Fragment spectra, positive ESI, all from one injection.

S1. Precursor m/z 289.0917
strong (>30%): 109.0283 [C6H5O2+] 127.0390 [C6H7O3+] 130.0503
medium (5-30%): 81.0343 [C5H5O+] 84.0448 85.0298 97.0296 [C5H5O2+] 99.0432 [C5H7O2+] 128.0399 129.0172 [C5H5O4+] 139.0012 175.0296 191.0408
weak (<5%): 110.0315 123.0433 [C7H7O2+] 135.0452 139.0373 145.0456 147.0282 [C5H7O5+] 149.0195 149.0702 155.0291 161.0698 177.0692 191.0782 200.0419 209.0934
ID: Composition C12H17O8+; not identified further. Observed at 21 s.

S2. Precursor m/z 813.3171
strong (>30%): 813.3160 [C36H54NaO19+ precursor]
medium (5-30%): 219.0620 [C10H12NaO4+] 427.1587
weak (<5%): 109.0313 169.0487 [C8H9O4+] 181.0832 [C8H14NaO3+] 191.0300 197.0819 [C10H13O4+] 198.0814 239.0949 267.1241 [C14H19O5+] 279.0854 321.0953 339.1004 349.1299 [C18H21O7+] 367.1381 381.0886 399.1283 409.1443 428.1616 437.1746 455.1947 [C22H31O10+] 725.2494 753.2888 [C34H50NaO17+ (C2H4O2 lost)] 754.2994
ID: Likely formula C36H54O19 ([M+Na]+, ion C36H54NaO19+). Observed at 471 s.

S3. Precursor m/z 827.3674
strong (>30%): 827.3673 [C38H60NaO18+ precursor]
medium (5-30%): 395.1728 [C20H27O8+] 455.1884
weak (<5%): 181.0809 197.0786 [C8H14NaO4+] 203.0480 237.0720 [C10H14NaO5+] 238.0798 267.1176 [C21H15+] 367.1367 367.2452 [C19H36NaO5+] 396.1765 413.1851 456.1923 739.3173 740.3233
ID: Likely formula C38H60O18 ([M+Na]+, ion C38H60NaO18+). Class: Organooxygen compounds. Observed at 494 s.
Chance of each structure for C38H60O18 [M+Na]+: CCCC(=O)OCC1OC(COC(=O)CCC)(OC2OC(CO)C(OC(=O)CCC)C(OC(=O)CCC)C2OC(=O)CCC)C(OC(C)=O)C1OC(=O)CCC: 11%; CC(=O)OCC1(OC2OC(CO)C(OC(=O)C(C)C)C(OC(=O)C(C)C)C2OC(=O)C(C)C)OC(COC(=O)C(C)C)C(OC(=O)C(C)C)C1OC(=O)C(C)C (in silico): 7%; CC(=O)OCC1OC(OC2(CO)OC(COC(=O)C(C)C)C(OC(=O)C(C)C)C2OC(=O)C(C)C)C(OC(=O)C(C)C)C(OC(=O)C(C)C)C1OC(=O)C(C)C (in silico): 4%; CC(=O)OC1C(OC(=O)C(C)C)C(COC(=O)C(C)C)OC(OC2(COC(=O)C(C)C)OC(CO)C(OC(=O)C(C)C)C2OC(=O)C(C)C)C1OC(=O)C(C)C (in silico): 3%; CC(=O)OC1C(OC(=O)C(C)C)C(COC(=O)C(C)C)OC1(COC(=O)C(C)C)OC1OC(CO)C(OC(=O)C(C)C)C(OC(=O)C(C)C)C1OC(=O)C(C)C (in silico): 3%; none of these: 72%

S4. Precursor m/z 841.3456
strong (>30%): 841.3446 [C38H58NaO19+ precursor]
medium (5-30%): 409.1480
weak (<5%): 169.0501 [C8H9O4+] 191.0314 [C8H8NaO4+] 197.0809 [C10H13O4+] 219.0619 [C10H12NaO4+] 239.0912 [C12H15O5+] 240.0971 267.1215 279.0806 [C21H11O+] 321.0957 349.1341 [C11H25O12+] 367.1330 367.2485 [C21H35O5+] 395.1722 [C20H27O8+] 410.1449 [C16H26O12+•] 427.1567 428.1575 437.1721 455.1861 456.1839 497.2811 753.2949 754.3061 781.3190
ID: Likely formula C38H58O19 ([M+Na]+, ion C38H58NaO19+). Observed at 494 s.
Chance of each structure for C38H58O19 [M+Na]+: CC(=O)OCC1OC(OC2(COC(C)=O)OC(COC(C)=O)C(OC(=O)C(C)C)C2OC(=O)C(C)C)C(OC(=O)C(C)C)C(OC(=O)C(C)C)C1OC(=O)C(C)C: 30%; CC(=O)OC1C(OC2(COC(=O)C(C)C)OC(COC(=O)C(C)C)C(OC(=O)C(C)C)C2OC(C)=O)OC(COC(=O)C(C)C)C(OC(=O)C(C)C)C1OC(C)=O: 16%; none of these: 54%

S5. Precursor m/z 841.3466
strong (>30%): 841.3464 [C38H58NaO19+ precursor]
medium (5-30%): 427.1584
weak (<5%): 109.0300 169.0486 [C8H9O4+] 181.0843 [C8H14NaO3+] 197.0809 [C10H13O4+] 198.0870 219.0616 [C10H12NaO4+] 220.0688 239.0914 [C12H15O5+] 267.1227 [C14H19O5+] 268.1252 279.0833 [C12H16NaO6+] 289.1029 321.0976 [C16H17O7+] 349.1259 367.1344 377.1539 409.1490 428.1636 437.1789 455.1901 456.1908 623.2239 753.2929 754.2894 781.3315 [C38H53O17+ (H5NaO2 lost)] 782.3236
ID: Likely formula C38H58O19 ([M+Na]+, ion C38H58NaO19+). Class: Organooxygen compounds. Observed at 495 s.
Chance of each structure for C38H58O19 [M+Na]+: CC(=O)OCC1OC(OC2(COC(C)=O)OC(COC(C)=O)C(OC(=O)C(C)C)C2OC(=O)C(C)C)C(OC(=O)C(C)C)C(OC(=O)C(C)C)C1OC(=O)C(C)C: 30%; CC(=O)OC1C(OC2(COC(=O)C(C)C)OC(COC(=O)C(C)C)C(OC(=O)C(C)C)C2OC(C)=O)OC(COC(=O)C(C)C)C(OC(=O)C(C)C)C1OC(C)=O: 16%; none of these: 54%

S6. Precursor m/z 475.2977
strong (>30%): 251.0458 [C12H12O4P+] 307.1100 [C16H20O4P+] 363.1726 [C20H28O4P+]
medium (5-30%): 252.0473 308.1116 364.1792 [C20H29O4P+•] 419.2363 [C24H36O4P+ (C4H8 lost)] 420.2398
weak (<5%): 253.0520
ID: Likely formula C28H43O4P ([M+H]+, ion C28H44O4P+). Observed at 497 s.
Chance of each structure for C28H43O4P [M+H]+: bis(2,4-ditert-butylphenyl) hydrogen phosphate, CC(C)(C)c1ccc(OP(=O)(O)Oc2ccc(C(C)(C)C)cc2C(C)(C)C)c(C(C)(C)C)c1: 30%; bis(2,6-ditert-butylphenyl) hydrogen phosphate, CC(C)(C)c1cccc(C(C)(C)C)c1OP(=O)(O)Oc1c(C(C)(C)C)cccc1C(C)(C)C: 7%; CC(C)(C)CC(C)(C)c1ccc(OP(=O)(O)Oc2ccc(C(C)(C)CC(C)(C)C)cc2)cc1: 4%; bis(3,5-ditert-butylphenyl) hydrogen phosphate, CC(C)(C)c1cc(OP(=O)(O)Oc2cc(C(C)(C)C)cc(C(C)(C)C)c2)cc(C(C)(C)C)c1: 3%; none of these: 56%

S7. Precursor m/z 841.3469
strong (>30%): 841.3463 [C38H58NaO19+ precursor]
medium (5-30%): 455.1891
weak (<5%): 109.0300 169.0491 [C8H9O4+] 181.0828 [C8H14NaO3+] 191.0310 [C8H8NaO4+] 197.0809 [C10H13O4+] 198.0838 219.0625 [C10H12NaO4+] 239.0940 267.1229 [C14H19O5+] 268.1254 [C21H16+•] 279.0836 [C12H16NaO6+] 349.1276 367.1363 395.1720 [C20H27O8+] 409.1476 427.1585 428.1599 437.1787 438.1800 456.1959 753.2936 754.2993 781.3284 782.3263
ID: Likely formula C38H58O19 ([M+Na]+, ion C38H58NaO19+). Class: Organooxygen compounds. Observed at 498 s.
Chance of each structure for C38H58O19 [M+Na]+: CC(=O)OCC1OC(OC2(COC(C)=O)OC(COC(C)=O)C(OC(=O)C(C)C)C2OC(=O)C(C)C)C(OC(=O)C(C)C)C(OC(=O)C(C)C)C1OC(=O)C(C)C: 30%; CC(=O)OC1C(OC2(COC(=O)C(C)C)OC(COC(=O)C(C)C)C(OC(=O)C(C)C)C2OC(C)=O)OC(COC(=O)C(C)C)C(OC(=O)C(C)C)C1OC(C)=O: 16%; none of these: 54%

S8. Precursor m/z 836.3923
strong (>30%): 109.0290 [C6H5O2+] 169.0491 [C8H9O4+] 197.0800 [C10H13O4+] 239.0929 [C12H15O5+] 267.1218 [C14H19O5+] 427.1563 455.1887
medium (5-30%): 191.0334 [C10H7O4+] 198.0840 219.0629 240.0930 268.1283 279.0816 [C21H11O+] 289.1069 [C16H17O5+] 339.1089 [C16H19O8+] 349.1280 [C18H21O7+] 367.1344 [C25H19O3+] 387.1709 409.1465 415.1971 [C20H31O9+] 437.1769 [C29H25O4+] 456.1931 753.2919 781.3348 [C34H55NO19+•]
weak (<5%): 127.0406 381.1289 [C29H17O+] 427.1035 [C22H19O9+] 623.2203 [C26H39O17+]
ID: Composition C38H62NO19+; not identified further. Observed at 499 s.

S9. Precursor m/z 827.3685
strong (>30%): 827.3669 [C38H60NaO18+ precursor]
medium (5-30%): 395.1648 455.1872 [C20H32NaO10+] 483.2192
weak (<5%): 181.0863 [C10H13O3+] 197.0795 219.0635 [C10H12NaO4+] 237.0751 279.0810 [C21H11O+] 307.1153 [C14H20NaO6+] 367.1338 385.1506 [C18H25O9+] 396.1669 413.1778 437.1702 456.1902 465.2104 484.2264 [C22H37NaO10+•] 485.2252 739.3102 [C34H52NaO16+ (C4H8O2 lost)] 740.3094 767.3485 768.3607
ID: Likely formula C38H60O18 ([M+Na]+, ion C38H60NaO18+). Observed at 502 s.
Chance of each structure for C38H60O18 [M+Na]+: CCCC(=O)OCC1OC(COC(=O)CCC)(OC2OC(CO)C(OC(=O)CCC)C(OC(=O)CCC)C2OC(=O)CCC)C(OC(C)=O)C1OC(=O)CCC: 12%; CC(=O)OCC1OC(OC2(CO)OC(COC(=O)C(C)C)C(OC(=O)C(C)C)C2OC(=O)C(C)C)C(OC(=O)C(C)C)C(OC(=O)C(C)C)C1OC(=O)C(C)C (in silico): 3%; none of these: 85%

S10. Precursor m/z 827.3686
strong (>30%): 483.2206 827.3672 [C38H60NaO18+ precursor]
medium (5-30%): 455.1883 484.2245
weak (<5%): 109.0283 127.0404 197.0802 [C10H13O4+] 219.0615 [C10H12NaO4+] 267.1258 307.1158 367.1361 377.1547 385.1486 395.1676 396.1703 413.1812 437.1801 456.1897 457.1949 465.2097 485.2201 739.3160 740.3181
ID: Likely formula C38H60O18 ([M+Na]+, ion C38H60NaO18+). Class: Organooxygen compounds. Observed at 503 s.
Chance of each structure for C38H60O18 [M+Na]+: CCCC(=O)OCC1OC(COC(=O)CCC)(OC2OC(CO)C(OC(=O)CCC)C(OC(=O)CCC)C2OC(=O)CCC)C(OC(C)=O)C1OC(=O)CCC: 12%; CC(=O)OCC1OC(OC2(CO)OC(COC(=O)C(C)C)C(OC(=O)C(C)C)C2OC(=O)C(C)C)C(OC(=O)C(C)C)C(OC(=O)C(C)C)C1OC(=O)C(C)C (in silico): 3%; none of these: 85%

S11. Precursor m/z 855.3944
strong (>30%): 855.3983 [C40H64NaO18+ precursor]
medium (5-30%): 395.1693 483.2216
weak (<5%): 109.0291 [C6H5O2+] 181.0846 [C8H14NaO3+] 197.0812 [C10H13O4+] 198.0871 219.0608 237.0732 [C10H14NaO5+] 267.1239 [C14H19O5+] 268.1268 307.1197 [C16H19O6+] 377.1566 [C18H26NaO7+] 396.1695 413.1791 465.2070 484.2151 767.2614 767.3438
ID: Likely formula C40H64O18 ([M+Na]+, ion C40H64NaO18+). Class: Organooxygen compounds. Observed at 520 s.
Chance of each structure for C40H64O18 [M+Na]+: CC(C)C(=O)OCC1OC(COC(=O)C(C)C)(OC2OC(CO)C(OC(=O)C(C)C)C(OC(=O)C(C)C)C2OC(=O)C(C)C)C(OC(=O)C(C)C)C1OC(=O)C(C)C: 18%; CC(C)C(=O)OCC1OC(OC2(COC(=O)C(C)C)OC(COC(=O)C(C)C)C(OC(=O)C(C)C)C2OC(=O)C(C)C)C(OC(=O)C(C)C)C(O)C1OC(=O)C(C)C: 11%; CC(C)C(=O)OCC1OC(OCC2OC(O)C(OC(=O)C(C)C)C(OC(=O)C(C)C)C2OC(=O)C(C)C)C(OC(=O)C(C)C)C(OC(=O)C(C)C)C1OC(=O)C(C)C: 4%; none of these: 67%

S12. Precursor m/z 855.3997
strong (>30%): 855.3978 [C40H64NaO18+ precursor]
medium (5-30%): 395.1652 483.2234
weak (<5%): 109.0279 [C6H5O2+] 197.0847 219.0648 [C12H11O4+] 237.0675 267.1184 377.1578 396.1730 413.1815 [C20H29O9+] 465.2080
ID: Likely formula C40H64O18 ([M+Na]+, ion C40H64NaO18+). Class: Organooxygen compounds. Observed at 521 s.
Chance of each structure for C40H64O18 [M+Na]+: CC(C)C(=O)OCC1OC(COC(=O)C(C)C)(OC2OC(CO)C(OC(=O)C(C)C)C(OC(=O)C(C)C)C2OC(=O)C(C)C)C(OC(=O)C(C)C)C1OC(=O)C(C)C: 18%; CC(C)C(=O)OCC1OC(OC2(COC(=O)C(C)C)OC(COC(=O)C(C)C)C(OC(=O)C(C)C)C2OC(=O)C(C)C)C(OC(=O)C(C)C)C(O)C1OC(=O)C(C)C: 11%; CC(C)C(=O)OCC1OC(OCC2OC(O)C(OC(=O)C(C)C)C(OC(=O)C(C)C)C2OC(=O)C(C)C)C(OC(=O)C(C)C)C(OC(=O)C(C)C)C1OC(=O)C(C)C: 4%; none of these: 67%

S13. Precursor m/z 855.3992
strong (>30%): 395.1678 483.2212 855.3984 [C40H64NaO18+ precursor]
medium (5-30%): 307.1143 [C14H20NaO6+] 396.1717 484.2245
weak (<5%): 197.0831 237.1122 308.1171 397.1728 413.1768 485.2227 767.3458
ID: Likely formula C40H64O18 ([M+Na]+, ion C40H64NaO18+). Observed at 532 s.
Chance of each structure for C40H64O18 [M+Na]+: CC(C)C(=O)OCC1OC(COC(=O)C(C)C)(OC2OC(CO)C(OC(=O)C(C)C)C(OC(=O)C(C)C)C2OC(=O)C(C)C)C(OC(=O)C(C)C)C1OC(=O)C(C)C: 22%; CC(C)C(=O)OCC1OC(OC2(COC(=O)C(C)C)OC(COC(=O)C(C)C)C(OC(=O)C(C)C)C2OC(=O)C(C)C)C(OC(=O)C(C)C)C(O)C1OC(=O)C(C)C: 15%; CC(C)C(=O)OCC1OC(OC2(COC(=O)C(C)C)OC(CO)C(OC(=O)C(C)C)C2OC(=O)C(C)C)C(OC(=O)C(C)C)C(OC(=O)C(C)C)C1OC(=O)C(C)C (in silico): 5%; none of these: 58%

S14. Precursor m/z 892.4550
strong (>30%): 197.0807 [C10H13O4+] 267.1221 [C14H19O5+]
medium (5-30%): 109.0292 [C6H5O2+] 169.0504 [C8H9O4+] 198.0840 219.0620 239.0913 [C12H15O5+] 268.1245 307.1148 395.1682 [C20H27O8+] 415.1981 [C20H31O9+] 437.1759 [C29H25O4+] 443.2291 [C22H35O9+] 455.1882 465.2091 483.2197 809.3588
weak (<5%): 127.0382 [C6H7O3+] 181.0845 240.0949 279.0852 289.1067 377.1577 [C20H25O7+] 416.1990 444.2308 484.2214 810.3555 837.3906
ID: Composition C42H70NO19+; not identified further. Observed at 550 s.

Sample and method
Source given for the study: food metagenome
MS platform: maXis
Run details: beverage category: plant; extract: ethanol extraction; material: Jarritos fruit punch flavor; method: C18 RP-UHPLC, positive mode, Bruker maXis Impact
Title: GFOP beverage
Keywords: food, beverage
